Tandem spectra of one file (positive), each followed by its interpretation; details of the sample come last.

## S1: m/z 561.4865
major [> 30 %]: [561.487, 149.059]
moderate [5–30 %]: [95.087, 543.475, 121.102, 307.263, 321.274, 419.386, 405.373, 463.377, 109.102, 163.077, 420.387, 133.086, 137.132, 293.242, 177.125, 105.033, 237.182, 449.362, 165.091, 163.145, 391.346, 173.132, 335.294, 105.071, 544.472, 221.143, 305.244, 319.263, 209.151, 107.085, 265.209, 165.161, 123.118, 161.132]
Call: The ion is C36H65O4+. RT = 7.2 min.
Assigned peaks: m/z 561.487 C36H65O4+ (precursor); m/z 543.475 C36H63O3+ (H2O lost); m/z 463.377 C29H51O4+ (C7H14 lost); m/z 449.362 C28H49O4+; m/z 419.386 C28H51O2+; m/z 405.373 C27H49O2+; m/z 335.294 C22H39O2+; m/z 319.263 C21H35O2+; m/z 307.263 C20H35O2+; m/z 173.132 C13H17+; m/z 165.091 C10H13O2+; m/z 161.132 C12H17+; m/z 149.059 C9H9O2+; m/z 137.132 C10H17+; m/z 121.102 C9H13+; m/z 109.102 C8H13+; m/z 107.085 C8H11+; m/z 105.071 C8H9+; m/z 105.033 C7H5O+

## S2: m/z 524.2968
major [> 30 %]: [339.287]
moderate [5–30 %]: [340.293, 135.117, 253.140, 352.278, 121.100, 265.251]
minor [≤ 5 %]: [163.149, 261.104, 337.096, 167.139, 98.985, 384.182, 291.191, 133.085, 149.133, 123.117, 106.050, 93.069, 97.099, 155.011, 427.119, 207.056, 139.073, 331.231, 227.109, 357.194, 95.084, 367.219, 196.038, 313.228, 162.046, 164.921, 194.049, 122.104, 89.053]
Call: Lipid LPS 18:1 (C24H46NO9P, [M+H]+); chains and positions are not fixed. RT = 6.7 min.
Assigned peaks: m/z 339.287 C21H39O3+; m/z 265.251 C18H33O+; m/z 121.100 C9H13+

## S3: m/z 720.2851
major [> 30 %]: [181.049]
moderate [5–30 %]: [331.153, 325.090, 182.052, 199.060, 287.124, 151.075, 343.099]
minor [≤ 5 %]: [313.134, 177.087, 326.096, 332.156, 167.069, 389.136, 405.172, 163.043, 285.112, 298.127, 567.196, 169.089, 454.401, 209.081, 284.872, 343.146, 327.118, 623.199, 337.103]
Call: Likely formula C35H42O15 ([M+NH4]+, ion C35H46NO15+). Likely class: Tannins. RT = 4.3 min.
Assigned peaks: m/z 331.153 C19H23O5+; m/z 325.090 C15H17O8+; m/z 199.060 C9H11O5+; m/z 181.049 C9H9O4+; m/z 151.075 C9H11O2+
Possible structures for C35H42O15 [M+NH4]+ (probability): COc1cc(C2Oc3c(OC)cc(CCCO)cc3C2COC2OC(COC(=O)c3cc(OC)c(O)c(OC)c3)C(O)C(O)C2O)ccc1O (in silico) 0.15; COc1cc(C2Oc3c(OC)cc(CCCO)cc3C2CO)ccc1OC1OC(COC(=O)c2cc(OC)c(O)c(OC)c2)C(O)C(O)C1O (in silico) 0.06; something else 0.79

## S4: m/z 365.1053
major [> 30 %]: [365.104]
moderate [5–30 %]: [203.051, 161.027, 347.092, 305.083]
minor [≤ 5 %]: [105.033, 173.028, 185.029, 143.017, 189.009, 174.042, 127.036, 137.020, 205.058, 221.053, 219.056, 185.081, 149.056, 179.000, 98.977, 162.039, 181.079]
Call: The ion is C12H22NaO11+. Likely class: Organooxygen compounds. RT = 0.3 min.
Assigned peaks: m/z 365.104 C12H22NaO11+ (precursor); m/z 305.083 C10H18NaO9+ (C2H4O2 lost); m/z 203.051 C6H12NaO6+; m/z 185.081 C9H13O4+; m/z 185.029 C4H9O8+; m/z 173.028 C3H9O8+; m/z 149.056 C7H10NaO2+; m/z 137.020 C5H6NaO3+; m/z 127.036 C4H8NaO3+; m/z 105.033 C7H5O+

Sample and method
Organism or sample type: Homo sapiens
MS platform: maXis
Study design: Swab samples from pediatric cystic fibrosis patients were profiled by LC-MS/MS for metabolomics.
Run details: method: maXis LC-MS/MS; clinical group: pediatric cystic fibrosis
Data set: Pediatric CF samples
Accession: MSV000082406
